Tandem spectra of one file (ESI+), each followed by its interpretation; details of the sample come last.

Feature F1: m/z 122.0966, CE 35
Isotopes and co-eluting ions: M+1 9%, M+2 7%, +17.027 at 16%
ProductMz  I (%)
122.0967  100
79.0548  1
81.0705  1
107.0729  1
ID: Composition C8H12N+; not identified further. (p = 1.00). Eluted at 571 s.
Peaks:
- 79.0548 C6H7+ loss of C2H5N
- 81.0705 C6H9+ loss of C2H3N
- 122.0967 C8H12N+ (precursor)

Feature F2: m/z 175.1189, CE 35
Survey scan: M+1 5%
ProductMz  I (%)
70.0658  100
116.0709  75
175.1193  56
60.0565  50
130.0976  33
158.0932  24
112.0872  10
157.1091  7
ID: Arginine, C6H14N4O2, [M+H]+, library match (level 2). SMILES N=C(N)NCCCC(N)C(=O)O. Eluted at 764 s.
Peaks:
- 70.0658 C4H8N+
- 112.0872 C5H10N3+ loss of CH5NO2
- 116.0709 C5H10NO2+ from *CCCC(N)C(=O)O
- 130.0976 C5H12N3O+ loss of CH3NO
- 157.1091 C6H13N4O+ loss of H2O
- 158.0932 C6H12N3O2+ loss of NH3
- 175.1193 C6H15N4O2+ (precursor)

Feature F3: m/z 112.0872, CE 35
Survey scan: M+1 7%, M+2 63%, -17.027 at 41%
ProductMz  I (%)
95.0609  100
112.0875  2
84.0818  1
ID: Likely formula C5H9N3 ([M+H]+, ion C5H10N3+). (p = 0.99). Eluted at 571 s.
Peaks:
- 95.0609 C5H7N2+ loss of NH3
- 112.0875 C5H10N3+ (precursor)
Ranked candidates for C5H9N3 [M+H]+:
- Histamine, NCCc1c[nH]cn1 (0.15)
- none of these (0.85)

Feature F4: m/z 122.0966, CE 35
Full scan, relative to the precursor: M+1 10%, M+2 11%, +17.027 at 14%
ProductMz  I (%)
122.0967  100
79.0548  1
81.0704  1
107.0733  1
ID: Composition C8H12N+; not identified further. (p = 1.00). Eluted at 772 s.
Peaks:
- 79.0548 C6H7+ loss of C2H5N
- 81.0704 C6H9+ loss of C2H3N
- 122.0967 C8H12N+ (precursor)

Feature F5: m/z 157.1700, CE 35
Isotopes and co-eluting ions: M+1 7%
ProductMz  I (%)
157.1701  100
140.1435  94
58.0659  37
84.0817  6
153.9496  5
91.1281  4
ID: Likely formula C9H20N2 ([M+H]+, ion C9H21N2+). (p = 0.87). Eluted at 668 s.
Peaks:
- 58.0659 C3H8N+ loss of C6H13N
- 84.0817 C5H10N+ loss of C4H11N
- 140.1435 C9H18N+ loss of NH3
- 157.1701 C9H21N2+ (precursor)
Ranked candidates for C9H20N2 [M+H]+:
- 4-Amino-2,2,6,6-tetramethylpyridine, CC1(C)CC(N)CC(C)(C)N1 (0.13)
- none of these (0.87)

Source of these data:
Sample origin: Mus musculus
Instrument: Thermo Q Exactive Orbitrap
Material: primary NK cells from spleen
Treatment: IL-2 and IL-15 stimulation
Title: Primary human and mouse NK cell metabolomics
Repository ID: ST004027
